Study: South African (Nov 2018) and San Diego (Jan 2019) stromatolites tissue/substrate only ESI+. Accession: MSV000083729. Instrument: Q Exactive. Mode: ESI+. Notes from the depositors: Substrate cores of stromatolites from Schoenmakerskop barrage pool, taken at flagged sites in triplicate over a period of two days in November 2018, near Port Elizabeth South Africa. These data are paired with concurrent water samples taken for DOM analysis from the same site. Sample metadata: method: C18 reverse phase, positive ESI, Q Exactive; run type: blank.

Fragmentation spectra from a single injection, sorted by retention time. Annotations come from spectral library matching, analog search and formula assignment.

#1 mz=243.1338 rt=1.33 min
(84.0445, 81) C4H6NO+
(84.0809, 65) C5H10N+
(85.0649, 56) C5H9O+
(86.0601, 451) C4H8NO+
(86.0965, 310) C5H12N+
(96.0443, 86) C5H6NO+
(102.0549, 37)
(114.0549, 490) C5H8NO2+
(114.0913, 25)
(130.0499, 29)
(131.0814, 40) C5H11N2O2+
(141.0658, 81) C6H9N2O2+
(142.0498, 306) C6H8NO3+
(151.1229, 331) C9H15N2+ loss of C2H4O4
(155.0815, 44) C7H11N2O2+ loss of C4H8O2
(159.0764, 362) C6H11N2O3+ loss of C5H8O
(169.1334, 200) C9H17N2O+ loss of C2H2O3
(183.0762, 26)
(197.1283, 999) C10H17N2O2+ loss of CH2O2
(198.1123, 65) C10H16NO3+ loss of CH3NO
(225.1233, 450) C11H17N2O3+ loss of H2O
(243.1342, 281) C11H19N2O4+ (precursor)
Interpretation: Likely formula C11H18N2O4 ([M+H]+, ion C11H19N2O4+).

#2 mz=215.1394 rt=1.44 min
(86.0600, 219) C4H8NO+
(86.0964, 999) C5H12N+
(97.0648, 106) C6H9O+
(102.0549, 225) C4H8NO2+
(123.0257, 65)
(129.0621, 63)
(131.0816, 121) C5H11N2O2+ loss of C5H8O
(135.0914, 224) C8H11N2+ loss of C2H8O3
(137.0598, 71) C8H9O2+ loss of C2H10N2O
(141.1019, 73) C7H13N2O+ loss of C3H6O2
(142.0515, 111)
(151.0570, 263)
(160.0623, 485)
(169.0677, 196)
(169.1337, 160) C9H17N2O+ loss of CH2O2
(172.0721, 126)
(181.0774, 116)
(181.1328, 131)
(183.0780, 103)
(197.1282, 652) C10H17N2O2+ loss of H2O
(198.1120, 183) C10H16NO3+ loss of NH3
(215.1398, 299) C10H19N2O3+ (precursor)
Interpretation: Composition C10H19N2O3+; not identified further.

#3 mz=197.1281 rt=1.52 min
(80.0495, 62) C5H6N+
(82.0652, 35) C5H8N+
(84.0445, 42) C4H6NO+
(84.0808, 298) C5H10N+
(86.0601, 147) C4H8NO+
(86.0964, 43) C5H12N+
(109.0757, 29)
(110.0962, 21)
(113.0708, 36) C5H9N2O+ loss of C5H8O
(125.0706, 40) C6H9N2O+ loss of C4H8O
(129.0657, 63) C5H9N2O2+ loss of C5H8
(130.0495, 24)
(134.0961, 61) C9H12N+ loss of CH5NO2
(137.0706, 183) C7H9N2O+ loss of C3H8O
(141.0658, 69) C6H9N2O2+ loss of C4H8
(149.1074, 22)
(151.1228, 850) C9H15N2+ loss of CH2O2
(155.0813, 59) C7H11N2O2+ loss of C3H6
(161.1072, 34) C10H13N2+ loss of 2 H2O
(169.1333, 412) C9H17N2O+ loss of CO
(179.1178, 200) C10H15N2O+ loss of H2O
(197.1282, 999) C10H17N2O2+ (precursor)
Interpretation: Composition C10H17N2O2+; not identified further.

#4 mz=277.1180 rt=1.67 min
(84.0445, 143) C4H6NO+
(86.0601, 180) C4H8NO+
(91.0540, 100) C7H7+
(102.0548, 36)
(103.0541, 21)
(112.0392, 39)
(120.0807, 887) C8H10N+
(121.0841, 28)
(130.0505, 24)
(136.0756, 61) C8H10NO+
(160.0754, 21)
(168.0807, 197) C12H10N+
(185.1071, 548) C12H13N2+ loss of C2H4O4
(186.0914, 163) C12H12NO+ loss of C2H5NO3
(203.1178, 303) C12H15N2O+ loss of C2H2O3
(204.1026, 26)
(213.1021, 37)
(231.1127, 999) C13H15N2O2+ loss of CH2O2
(241.0964, 34)
(249.1219, 34)
(259.1075, 635) C14H15N2O3+ loss of H2O
(277.1175, 263) C14H17N2O4+ (precursor)
Interpretation: Likely formula C14H16N2O4 ([M+H]+, ion C14H17N2O4+).

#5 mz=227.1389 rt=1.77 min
(86.0601, 224) C4H8NO+
(86.0965, 638) C5H12N+
(114.0549, 120) C5H8NO2+
(114.0912, 23)
(136.1120, 32) C9H14N+ loss of C2H5NO3
(153.1384, 98) C9H17N2+ loss of C2H2O3
(181.1333, 115) C10H17N2O+ loss of CH2O2
(199.1439, 74) C10H19N2O2+ loss of CO
(209.1282, 28) C11H17N2O2+ loss of H2O
(227.1389, 999) C11H19N2O3+ (precursor)
Interpretation: Composition C11H19N2O3+; not identified further.

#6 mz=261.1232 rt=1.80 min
(86.0601, 406) C4H8NO+
(114.0549, 25) C5H8NO2+
(120.0807, 999) C8H10N+
(160.1118, 31) C11H14N+
(170.0686, 53)
(170.0964, 70) C12H12N+ loss of C2H5NO3
(187.1229, 179) C12H15N2+ loss of C2H2O3
(215.1178, 254) C13H15N2O+ loss of CH2O2
(233.1285, 124)
(243.1126, 38)
(261.1232, 732) C14H17N2O3+ (precursor)
Interpretation: Tentative: cyclo(-L-Phe-D-6-Hyp) (C14H16N2O3, [M+H]+), O=C1C(Cc2ccccc2)NC(=O)C2(O)CCCN12, or a close isomer.

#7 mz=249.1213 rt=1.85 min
(84.0445, 18)
(86.0601, 54) C4H8NO+
(91.0542, 780) C7H7+
(101.0707, 21)
(120.0806, 304) C8H10N+
(146.0598, 176) C9H8NO+
(158.0960, 36) C11H12N+ loss of H6NNaO3
(160.1120, 82) C11H14N+ loss of H4NNaO3
(175.0864, 166) C10H11N2O+ loss of CH7NaO2
(175.1220, 24)
(176.1068, 26)
(186.0915, 36)
(203.1176, 287)
(204.1022, 24)
(205.0971, 27)
(221.1283, 30)
(231.1127, 288)
(249.1214, 999) C11H18N2NaO3+ (precursor)
Interpretation: Likely formula C11H18N2O3 ([M+Na]+, ion C11H18N2NaO3+). This ion alone may not settle the call.

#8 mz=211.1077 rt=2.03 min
(121.0759, 72) C7H9N2+ loss of C3H6O3
(133.0759, 320) C8H9N2+ loss of C2H6O3
(137.1070, 26)
(151.0865, 999) C8H11N2O+ loss of C2H4O2
(169.0970, 253) C8H13N2O2+ loss of C2H2O
(175.1230, 34)
(193.1334, 113)
(211.1078, 172) C10H15N2O3+ (precursor)
Interpretation: Likely formula C10H14N2O3 ([M+H]+, ion C10H15N2O3+).

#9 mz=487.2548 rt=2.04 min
(86.0600, 216) C4H8NO+
(86.0964, 66) C5H12N+
(120.0806, 333) C8H10N+
(153.1384, 34)
(181.1333, 59) C10H17N2O+
(187.1227, 72) C12H15N2+
(215.1177, 145) C13H15N2O+
(227.1388, 359) C11H19N2O3+
(233.1282, 77) C13H17N2O2+
(243.1124, 29)
(261.1231, 999) C14H17N2O3+
Interpretation: Composition C25H35N4O6+; not identified further. Likely class: Carboxylic acids and derivatives.

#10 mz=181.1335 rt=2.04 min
(84.0807, 25)
(86.0965, 999) C5H12N+ loss of C5H5NO
(96.0441, 29)
(97.0762, 23)
(111.0917, 30)
(111.9684, 113)
(113.0709, 37)
(114.0549, 57)
(121.0836, 84)
(121.1011, 29)
(124.1120, 264) C8H14N+ loss of C2H3NO
(125.0709, 54) C6H9N2O+ loss of C4H8
(126.1277, 46) C8H16N+ loss of C2HNO
(129.9790, 34)
(135.0915, 121) C8H11N2+ loss of C2H6O
(136.1121, 34)
(140.0679, 198)
(151.1225, 40) C9H15N2+ loss of CH2O
(153.1385, 804) C9H17N2+ loss of CO
(163.0867, 108)
(163.1234, 80) C10H15N2+ loss of H2O
(181.1334, 651) C10H17N2O+ (precursor)
Interpretation: Composition C10H17N2O+; not identified further.

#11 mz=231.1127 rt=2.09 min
(82.0651, 47) C5H8N+
(84.0443, 38) C4H6NO+
(86.0601, 55) C4H8NO+
(86.0964, 47)
(90.0548, 38) C3H8NO2+
(91.0542, 236) C7H7+
(95.0492, 54) C6H7O+
(96.0525, 48)
(102.0550, 55) C4H8NO2+
(103.0540, 43) C8H7+
(130.0496, 31)
(136.0615, 84)
(137.0647, 41)
(144.0803, 40) C10H10N+ loss of C3H5NO2
(158.0964, 34)
(168.0806, 651) C12H10N+ loss of CH5NO2
(176.1068, 66) C11H14NO+ loss of C2HNO
(185.1071, 892) C12H13N2+ loss of CH2O2
(203.1175, 731) C12H15N2O+ loss of CO
(213.1018, 83) C13H13N2O+ loss of H2O
(213.1233, 40)
(231.1125, 999) C13H15N2O2+ (precursor)
Interpretation: Composition C13H15N2O2+; not identified further.

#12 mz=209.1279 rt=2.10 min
(84.0809, 62) C5H10N+
(84.9601, 33)
(86.0965, 380) C5H12N+
(96.0440, 53) C5H6NO+
(96.0809, 33)
(108.0445, 47) C6H6NO+
(113.0706, 78) C5H9N2O+ loss of C6H8O
(124.1118, 47) C8H14N+ loss of C3H3NO2
(125.0711, 122) C6H9N2O+ loss of C5H8O
(136.0407, 33)
(136.1116, 49) C9H14N+ loss of C2H3NO2
(139.0861, 52) C7H11N2O+ loss of C4H6O
(145.0466, 52)
(149.0708, 39)
(149.1074, 62) C9H13N2+ loss of C2H4O2
(153.1384, 216) C9H17N2+ loss of C2O2
(163.1237, 78) C10H15N2+ loss of CH2O2
(164.1071, 39)
(179.1176, 45) C10H15N2O+ loss of CH2O
(181.1334, 999) C10H17N2O+ loss of CO
(191.1188, 163)
(209.1281, 896) C11H17N2O2+ (precursor)
Interpretation: Composition C11H17N2O2+; not identified further.
